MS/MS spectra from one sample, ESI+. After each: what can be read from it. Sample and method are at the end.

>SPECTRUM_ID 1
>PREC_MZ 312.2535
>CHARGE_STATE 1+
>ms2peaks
81.070|20 C6H9+
91.054|7 C7H7+
93.070|13 C7H9+
95.086|23 C7H11+
105.070|11 C8H9+
107.086|17 C8H11+
109.101|19 C8H13+
119.086|12 C9H11+ (C9H23NO3 lost)
121.101|13
123.117|18 C9H15+ (C9H19NO3 lost)
131.086|9 C10H11+ (C8H23NO3 lost)
133.101|19 C10H13+ (C8H21NO3 lost)
135.117|9 C10H15+ (C8H19NO3 lost)
140.107|26
147.117|9 C11H15+ (C7H19NO3 lost)
154.123|23 C9H16NO+ (C9H18O2 lost)
158.118|15 C8H16NO2+ (C10H18O lost)
161.133|33 C12H17+ (C6H17NO3 lost)
163.112|8 C11H15O+ (C7H19NO2 lost)
168.138|100 C10H18NO+ (C8H16O2 lost)
172.133|23 C9H18NO2+ (C9H16O lost)
186.149|84 C10H20NO2+ (C8H14O lost)
241.195|8 C18H25+ (H9NO3 lost)
259.206|20 C18H27O+ (2 H2O + NH3 lost)
267.178|64
270.185|11
277.216|38 C18H29O2+ (H2O + NH3 lost)
295.227|10 C18H31O3+ (NH3 lost)
$$$$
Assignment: Ion formula C18H34NO3+; adduct and structure open. Confidence 0.99. Retention time: 596 s.

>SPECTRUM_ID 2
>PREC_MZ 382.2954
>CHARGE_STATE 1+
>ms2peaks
81.070|2
83.086|1
91.054|2
93.070|2
95.086|5 C7H11+
97.065|1
107.086|2
109.101|12 C8H13+
111.117|1
119.086|3
121.101|1
133.101|1
135.117|1
136.112|2
137.096|4
140.107|1
149.060|1
154.123|100 C9H16NO+
155.107|2
167.107|1
172.133|74 C9H18NO2+
175.148|2
210.185|3
228.196|1
230.997|2
261.185|3
319.227|2
364.286|4
$$$$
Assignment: Ion formula C22H40NO4+; adduct and structure open. Confidence 0.99. Retention time: 596 s.

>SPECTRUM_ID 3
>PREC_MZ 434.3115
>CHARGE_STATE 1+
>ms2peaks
81.070|2
83.086|2
85.065|8 C5H9O+
91.054|1
93.070|3
95.049|1
95.085|2
97.101|8 C7H13+
99.044|1
103.075|4 C5H11O2+
107.086|18 C8H11+
109.065|1
109.101|7 C8H13+
113.060|2
119.086|2
121.101|2
125.096|31 C8H13O+
127.112|3
133.101|2
143.107|97 C8H15O2+
149.060|5 C9H9O2+
149.096|1
153.091|3
155.107|2
167.107|3
173.117|2
199.133|100 C11H19O3+
275.185|3
$$$$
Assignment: Likely formula C22H40O7 ([M+NH4]+, ion C22H44NO7+). Confidence 0.90. Retention time: 596 s.

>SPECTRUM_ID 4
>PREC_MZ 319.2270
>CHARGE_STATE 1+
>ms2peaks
81.070|3
93.070|3
95.086|3
97.065|8 C6H9O+
105.070|2
107.086|9 C8H11+
109.101|6 C8H13+
113.060|2
119.085|2
121.101|5
125.096|3
133.101|2
135.117|3
145.101|2
147.117|4 C11H15+ (C9H16O3 lost)
159.117|2
173.132|2
215.180|3
221.154|3
233.154|27 C15H21O2+ (C5H10O lost)
233.188|3
255.211|2
261.185|100 C17H25O2+ (C3H6O lost)
273.222|2
283.206|2
283.319|2
301.216|10 C20H29O2+ (H2O lost)
319.226|15 C20H31O3+ (precursor)
$$$$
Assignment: Ion formula C20H31O3+; adduct and structure open. Possibly formed in the source. Confidence 1.00. Retention time: 598 s.

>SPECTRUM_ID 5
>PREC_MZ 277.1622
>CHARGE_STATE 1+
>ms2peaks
81.070|1 C6H9+ (C11H16OS lost)
83.086|5 C6H11+ (C11H14OS lost)
93.070|1 C7H9+ (C10H16OS lost)
95.086|2 C7H11+ (C10H14OS lost)
97.101|6 C7H13+ (C10H12OS lost)
107.086|2 C8H11+ (C9H14OS lost)
109.101|2 C8H13+ (C9H12OS lost)
119.085|1 C9H11+ (C8H14OS lost)
149.042|3 C9H9S+ (C8H16O lost)
151.058|2 C9H11S+ (C8H14O lost)
153.037|2 C8H9OS+ (C9H16 lost)
157.101|1 C12H13+ (C5H12OS lost)
161.042|5 C10H9S+ (C7H16O lost)
163.058|4 C10H11S+ (C7H14O lost)
167.053|2 C9H11OS+ (C8H14 lost)
175.058|12 C11H11S+ (C6H14O lost)
177.073|4 C11H13S+ (C6H12O lost)
185.132|2 C14H17+ (C3H8OS lost)
189.073|20 C12H13S+ (C5H12O lost)
191.089|3 C12H15S+ (C5H10O lost)
203.089|13 C13H15S+ (C4H10O lost)
217.105|6 C14H17S+ (C3H8O lost)
226.172|1
231.120|3 C15H19S+ (C2H6O lost)
259.148|2
259.206|1
260.160|2 C17H24S+•
277.162|100 C17H25OS+ (precursor)
$$$$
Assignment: Ion formula C17H25OS+; adduct and structure open. Confidence 0.91. Retention time: 600 s.

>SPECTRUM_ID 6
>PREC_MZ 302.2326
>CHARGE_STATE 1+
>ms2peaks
79.054|1
81.070|31 C6H9+
83.086|2
85.065|50 C5H9O+
93.070|1
95.049|25 C6H7O+
95.086|33 C7H11+
97.101|1
109.101|2
111.044|2
111.080|1
113.060|100 C6H9O2+ (C10H23NO2 lost)
129.055|2
131.070|69 C6H11O3+ (C10H21NO lost)
137.133|14 C10H17+ (C6H15NO4 lost)
155.143|8 C10H19O+ (C6H13NO3 lost)
167.107|3
169.086|2
173.154|3
179.143|1
211.133|2
225.148|2
249.185|1
253.144|3
257.194|6
267.160|2
267.196|11 C16H27O3+ (H2O + NH3 lost)
285.206|14 C16H29O4+ (NH3 lost)
$$$$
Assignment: Ion formula C16H32NO4+; adduct and structure open. Confidence 1.00. Retention time: 601 s.

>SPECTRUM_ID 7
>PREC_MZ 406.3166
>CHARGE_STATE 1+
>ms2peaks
81.070|12 C6H9+
85.065|12 C5H9O+
89.060|9
91.054|9 C7H7+
93.070|95 C7H9+
95.049|8 C6H7O+
95.086|12 C7H11+
105.034|11 C7H5O+
105.070|12 C8H9+
107.086|15 C8H11+
109.065|6 C7H9O+
109.101|9 C8H13+
119.086|7 C9H11+
121.065|6 C8H9O+
121.101|6
123.081|6 C8H11O+
123.117|6 C9H15+
125.096|8 C8H13O+
133.101|100 C10H13+
143.086|7 C11H11+
149.060|26 C9H9O2+
149.096|6 C10H13O+
151.112|79 C10H15O+
163.076|12 C10H11O2+
167.107|8 C10H15O2+
182.154|12 C11H20NO+
200.165|8 C11H22NO2+
207.159|11 C10H23O4+ (C11H21NO2 lost)
$$$$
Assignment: Tentative composition C21H44NO6+. Another ion of the same compound would help confirm this. Confidence 0.65. Retention time: 602 s.

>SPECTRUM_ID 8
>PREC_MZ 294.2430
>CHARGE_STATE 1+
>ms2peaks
79.054|13 C6H7+
81.070|29 C6H9+
89.060|33
91.054|16 C7H7+
93.070|100 C7H9+
95.086|32 C7H11+ (C11H21NO2 lost)
99.081|61 C6H11O+ (C12H21NO lost)
105.070|20 C8H9+ (C10H23NO2 lost)
107.070|16
107.086|19 C8H11+ (C10H21NO2 lost)
119.086|22 C9H11+ (C9H21NO2 lost)
121.101|18
133.101|85 C10H13+ (C8H19NO2 lost)
135.117|18 C10H15+ (C8H17NO2 lost)
144.138|54 C8H18NO+ (C10H14O lost)
145.101|17 C11H13+ (C7H19NO2 lost)
151.097|18
151.112|98 C10H15O+ (C8H17NO lost)
161.133|49 C12H17+ (C6H15NO2 lost)
163.112|24 C11H15O+ (C7H17NO lost)
168.138|25 C10H18NO+ (C8H14O lost)
175.148|15 C13H19+ (C5H13NO2 lost)
179.143|47 C12H19O+ (C6H13NO lost)
196.170|39 C12H22NO+ (C6H10O lost)
241.195|18 C18H25+ (2 H2O + NH3 lost)
259.206|27 C18H27O+ (H2O + NH3 lost)
277.215|30
294.246|14 C18H32NO2+ (precursor)
$$$$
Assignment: Ion formula C18H32NO2+; adduct and structure open. Confidence 0.99. Retention time: 603 s.

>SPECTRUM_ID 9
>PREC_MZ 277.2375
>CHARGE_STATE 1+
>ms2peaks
83.086|11 C6H11+ (C9H22O4 lost)
85.101|20 C6H13+ (C9H20O4 lost)
89.060|100
95.086|3
97.101|6 C7H13+ (C8H20O4 lost)
107.070|4 C4H11O3+ (C11H22O lost)
111.081|3
133.086|20
147.026|3
149.042|9
151.058|3
151.097|29 C6H15O4+ (C9H18 lost)
153.037|3
161.042|15
163.058|10
165.073|5
167.052|5
175.058|27
177.073|14
181.068|3
189.073|54
191.089|8
203.089|46
217.105|24
226.172|4
231.120|7
259.150|6
260.160|5
$$$$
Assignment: Likely formula C15H32O4 ([M+H]+, ion C15H33O4+). Confidence 0.99. Retention time: 606 s.
Chance of each structure for C15H32O4 [M+H]+: 2-[2-(2-nonoxyethoxy)ethoxy]ethanol, CCCCCCCCCOCCOCCOCCO: 0.15; not listed: 0.85

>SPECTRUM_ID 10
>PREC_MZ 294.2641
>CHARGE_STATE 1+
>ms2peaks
79.054|3
81.070|6 C6H9+
85.101|19 C6H13+
89.060|100
91.054|4
93.070|23 C7H9+
95.049|4
95.086|4
105.070|4
107.070|5 C4H11O3+ (C11H25NO lost)
107.086|6 C8H11+ (C7H25NO4 lost)
109.101|4 C8H13+ (C7H23NO4 lost)
110.097|3
119.086|3
121.101|3
125.096|4
133.086|28
133.101|17 C10H13+ (C5H23NO4 lost)
144.138|8
147.117|3
151.097|81 C6H15O4+ (C9H21N lost)
151.111|13 C10H15O+ (C5H21NO3 lost)
161.133|3
168.138|10
170.118|9
215.201|3
277.215|8
277.238|19 C15H33O4+ (NH3 lost)
$$$$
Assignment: Likely formula C15H32O4 ([M+NH4]+, ion C15H36NO4+). Confidence 0.94. Retention time: 607 s.
Chance of each structure for C15H32O4 [M+NH4]+: 2-[2-(2-nonoxyethoxy)ethoxy]ethanol, CCCCCCCCCOCCOCCOCCO: 0.45; 2-[2-[2-(7-methyloctoxy)ethoxy]ethoxy]ethanol, CC(C)CCCCCCOCCOCCOCCO: 0.04; not listed: 0.51

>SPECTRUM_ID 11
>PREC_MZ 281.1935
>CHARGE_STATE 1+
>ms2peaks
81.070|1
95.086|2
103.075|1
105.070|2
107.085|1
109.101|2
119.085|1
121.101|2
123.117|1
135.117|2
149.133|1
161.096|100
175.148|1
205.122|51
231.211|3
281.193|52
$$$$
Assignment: Unassigned. Retention time: 609 s.

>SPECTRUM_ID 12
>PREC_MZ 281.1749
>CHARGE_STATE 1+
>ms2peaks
77.006|1
81.070|2
93.070|1
95.086|3
103.075|1
105.070|4
107.085|2
109.101|3
119.085|2
121.101|3
123.117|2
133.101|1
135.117|3
147.117|1
149.132|2
161.096|100 C11H13O+ (C5H12O3 lost)
175.148|2
177.164|1
205.122|50 C13H17O2+ (C3H8O2 lost)
205.195|1
231.211|5
$$$$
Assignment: Likely formula C16H24O4 ([M+H]+, ion C16H25O4+). Confidence 1.00. Retention time: 609 s.
Chance of each structure for C16H24O4 [M+H]+: COCCOCCOC(=O)c1ccc(C(C)(C)C)cc1 (in silico): 0.18; not listed: 0.82

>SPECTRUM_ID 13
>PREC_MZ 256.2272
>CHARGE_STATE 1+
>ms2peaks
79.054|10 C6H7+ (C9H23NO2 lost)
81.070|68 C6H9+ (C9H21NO2 lost)
83.086|48 C6H11+ (C9H19NO2 lost)
91.054|8 C7H7+ (C8H23NO2 lost)
93.070|16 C7H9+ (C8H21NO2 lost)
95.086|100 C7H11+ (C8H19NO2 lost)
97.101|67 C7H13+ (C8H17NO2 lost)
105.070|9 C8H9+ (C7H21NO2 lost)
107.086|17 C8H11+ (C7H19NO2 lost)
109.101|52 C8H13+ (C7H17NO2 lost)
111.117|28 C8H15+ (C7H15NO2 lost)
119.086|16 C9H11+ (C6H19NO2 lost)
121.101|44
123.117|29 C9H15+ (C6H15NO2 lost)
125.096|11 C8H13O+ (C7H17NO lost)
133.101|28 C10H13+ (C5H17NO2 lost)
135.117|16 C10H15+ (C5H15NO2 lost)
137.096|10 C9H13O+ (C6H17NO lost)
137.132|17 C10H17+ (C5H13NO2 lost)
139.112|22 C9H15O+ (C6H15NO lost)
147.117|27
151.112|13
161.133|15 C12H17+ (C3H13NO2 lost)
165.127|12
203.180|66 C15H23+ (2 H2O + NH3 lost)
221.190|37 C15H25O+ (H2O + NH3 lost)
239.200|12 C15H27O2+ (NH3 lost)
256.228|25 C15H30NO2+ (precursor)
$$$$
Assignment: Ion formula C15H30NO2+; adduct and structure open. Confidence 0.99. Retention time: 612 s.

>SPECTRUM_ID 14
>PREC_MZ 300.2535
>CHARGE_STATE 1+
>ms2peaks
81.070|12 C6H9+
83.086|11 C6H11+
85.065|4
93.070|5 C7H9+
95.086|16 C7H11+
97.101|9 C7H13+
100.076|4
107.086|5 C8H11+ (C9H23NO3 lost)
109.101|90 C8H13+ (C9H21NO3 lost)
111.081|7 C7H11O+ (C10H23NO2 lost)
111.117|6 C8H15+ (C9H19NO3 lost)
114.092|4
119.086|9 C9H11+ (C8H23NO3 lost)
121.101|5
125.096|3
127.112|4
135.117|6 C10H15+ (C7H19NO3 lost)
137.096|9 C9H13O+ (C8H21NO2 lost)
139.112|4
149.133|4 C11H17+ (C6H17NO3 lost)
155.107|61 C9H15O2+ (C8H19NO lost)
156.138|5 C9H18NO+ (C8H16O2 lost)
172.133|80 C9H18NO2+ (C8H16O lost)
173.117|100 C9H17O3+ (C8H17N lost)
247.242|8
265.217|4
265.253|7
282.279|26
$$$$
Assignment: Ion formula C17H34NO3+; adduct and structure open. Confidence 0.97. Retention time: 614 s.

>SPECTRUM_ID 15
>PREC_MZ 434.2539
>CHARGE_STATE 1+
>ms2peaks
81.070|7 C6H9+
85.065|7 C5H9O+
91.054|7 C7H7+
93.070|27 C7H9+
95.049|11 C6H7O+
95.086|29 C7H11+
105.070|6 C8H9+
107.086|10 C8H11+
109.101|6 C8H13+
121.065|100 C8H9O+
123.080|9 C8H11O+
133.065|13 C9H9O+
133.101|8 C10H13+
141.091|7 C8H13O2+
149.060|31 C9H9O2+
151.075|11 C9H11O2+
151.112|6 C10H15O+
153.091|7 C9H13O2+
159.081|6 C11H11O+
159.102|12 C8H15O3+
163.075|10 C10H11O2+
172.133|6 C9H18NO2+
177.091|14 C11H13O2+
185.117|18 C10H17O3+
199.112|8 C14H15O+
243.138|25 C16H19O2+ (C8H17NO4 lost)
253.180|6 C15H25O3+ (C9H11NO3 lost)
261.149|34 C16H21O3+ (C8H15NO3 lost)
$$$$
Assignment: Ion formula C24H36NO6+; adduct and structure open. Confidence 0.99. Retention time: 619 s.

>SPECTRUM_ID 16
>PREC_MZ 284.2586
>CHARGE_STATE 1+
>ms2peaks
81.070|100 C6H9+
83.086|47 C6H11+
93.070|20 C7H9+ (C10H25NO2 lost)
95.086|72 C7H11+ (C10H23NO2 lost)
97.101|50 C7H13+ (C10H21NO2 lost)
107.086|14 C8H11+ (C9H23NO2 lost)
109.101|58 C8H13+ (C9H21NO2 lost)
111.117|27 C8H15+ (C9H19NO2 lost)
119.086|16 C9H11+ (C8H23NO2 lost)
121.101|18
123.117|54 C9H15+ (C8H19NO2 lost)
125.132|12 C9H17+ (C8H17NO2 lost)
133.101|23 C10H13+ (C7H21NO2 lost)
135.117|18 C10H15+ (C7H19NO2 lost)
137.132|16 C10H17+ (C7H17NO2 lost)
141.127|85 C9H17O+ (C8H17NO lost)
147.117|19 C11H15+ (C6H19NO2 lost)
149.133|18 C11H17+ (C6H17NO2 lost)
151.148|12 C11H19+ (C6H15NO2 lost)
161.133|17
165.127|13
175.148|12
221.227|18 C16H29+ (CH5NO2 lost)
231.211|72 C17H27+ (2 H2O + NH3 lost)
239.237|17 C16H31O+ (CH3NO lost)
249.221|55 C17H29O+ (H2O + NH3 lost)
267.232|42 C17H31O2+ (NH3 lost)
284.261|34 C17H34NO2+ (precursor)
$$$$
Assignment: Ion formula C17H34NO2+; adduct and structure open. Confidence 1.00. Retention time: 620 s.

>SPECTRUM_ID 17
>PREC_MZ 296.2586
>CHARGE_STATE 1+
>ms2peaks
79.054|7 C6H7+
81.070|54 C6H9+
83.086|5 C6H11+
93.070|12 C7H9+
95.086|19 C7H11+
97.101|6 C7H13+ (C11H21NO2 lost)
105.070|4
107.085|6 C8H11+ (C10H23NO2 lost)
109.101|8 C8H13+ (C10H21NO2 lost)
119.086|6 C9H11+ (C9H23NO2 lost)
121.101|45
123.080|15 C8H11O+ (C10H23NO lost)
123.117|29 C9H15+ (C9H19NO2 lost)
135.117|8 C10H15+ (C8H19NO2 lost)
139.112|18 C9H15O+ (C9H19NO lost)
141.127|100 C9H17O+ (C9H17NO lost)
156.138|10 C9H18NO+ (C9H16O lost)
159.138|5 C9H19O2+ (C9H15N lost)
169.159|10 C11H21O+ (C7H13NO lost)
181.159|5 C12H21O+ (C6H13NO lost)
183.138|56 C11H19O2+ (C7H15N lost)
195.174|6 C13H23O+ (C5H11NO lost)
203.127|3
233.226|8 C17H29+ (CH5NO2 lost)
243.211|7 C18H27+ (2 H2O + NH3 lost)
251.237|10 C17H31O+ (CH3NO lost)
261.221|15 C18H29O+ (H2O + NH3 lost)
279.232|46 C18H31O2+ (NH3 lost)
$$$$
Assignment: Ion formula C18H34NO2+; adduct and structure open. Confidence 1.00. Retention time: 620 s.

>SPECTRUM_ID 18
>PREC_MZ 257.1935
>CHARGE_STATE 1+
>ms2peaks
77.006|6 C2H5OS+ (C13H24 lost)
81.070|11 C6H9+ (C9H20OS lost)
83.086|6 C6H11+ (C9H18OS lost)
85.101|1 C6H13+ (C9H16OS lost)
87.026|1 C4H7S+ (C11H22O lost)
91.021|2 C3H7OS+ (C12H22 lost)
93.070|1 C7H9+ (C8H20OS lost)
95.086|15 C7H11+ (C8H18OS lost)
97.101|7 C7H13+ (C8H16OS lost)
105.037|2 C4H9OS+ (C11H20 lost)
107.086|1 C8H11+ (C7H18OS lost)
109.101|12 C8H13+ (C7H16OS lost)
111.117|5 C8H15+ (C7H14OS lost)
115.058|1 C6H11S+ (C9H18O lost)
119.053|2 C5H11OS+ (C10H18 lost)
121.101|2
123.117|7 C9H15+ (C6H14OS lost)
125.132|2 C9H17+ (C6H12OS lost)
133.068|3 C6H13OS+ (C9H16 lost)
135.117|2 C10H15+ (C5H14OS lost)
137.133|4 C10H17+ (C5H12OS lost)
147.084|3 C7H15OS+ (C8H14 lost)
151.148|3 C11H19+ (C4H10OS lost)
161.100|1 C8H17OS+ (C7H12 lost)
197.133|1
207.211|3 C15H27+ (H2OS lost)
239.143|1
257.193|100 C15H29OS+ (precursor)
$$$$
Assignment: Ion formula C15H29OS+; adduct and structure open. Confidence 0.95. Retention time: 620 s.

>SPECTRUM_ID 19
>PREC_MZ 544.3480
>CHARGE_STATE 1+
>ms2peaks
81.070|1
89.060|35 C4H9O2+
91.058|2
93.070|1
95.086|1
101.096|3
105.034|10 C7H5O+
109.101|2
121.101|2
139.112|5 C9H15O+
145.122|33 C8H17O2+
149.060|100 C9H9O2+
154.123|1
157.122|2
163.075|4 C10H11O2+
172.133|6 C9H18NO2+
183.138|1
189.148|1
193.086|3
199.133|9 C11H19O3+
201.148|1
243.158|1
245.175|9 C13H25O4+
299.222|1
347.185|4
$$$$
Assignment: Likely formula C28H46O9 ([M+NH4]+, ion C28H50NO9+). Confidence 0.95. Retention time: 621 s.

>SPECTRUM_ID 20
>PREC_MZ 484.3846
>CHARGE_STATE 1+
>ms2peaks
81.070|2
83.086|3
85.065|2
85.101|21 C6H13+
87.044|4
89.060|100 C4H9O2+
93.070|3
95.086|3
99.117|2
105.034|3
107.086|3
109.101|2
117.091|5 C6H13O2+
133.086|56 C6H13O3+
141.164|2
149.060|8 C9H9O2+
151.112|2
154.123|5 C9H16NO+
163.075|6 C10H11O2+
167.107|4
177.112|14 C8H17O4+
221.137|2
229.216|6 C14H29O2+
239.148|2
273.243|4
283.175|2
327.202|10 C14H31O8+ (C10H23N lost)
467.358|10 C24H51O8+ (NH3 lost)
$$$$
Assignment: Likely formula C24H50O8 ([M+NH4]+, ion C24H54NO8+). Confidence 0.99. Retention time: 625 s.
Chance of each structure for C24H50O8 [M+NH4]+: CCCCCCCCCCOCCOCCOCCOCCOCCOCCOCCO: 0.50; not listed: 0.50

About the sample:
Source given for the study: environmental samples
MS platform: Q Exactive
Study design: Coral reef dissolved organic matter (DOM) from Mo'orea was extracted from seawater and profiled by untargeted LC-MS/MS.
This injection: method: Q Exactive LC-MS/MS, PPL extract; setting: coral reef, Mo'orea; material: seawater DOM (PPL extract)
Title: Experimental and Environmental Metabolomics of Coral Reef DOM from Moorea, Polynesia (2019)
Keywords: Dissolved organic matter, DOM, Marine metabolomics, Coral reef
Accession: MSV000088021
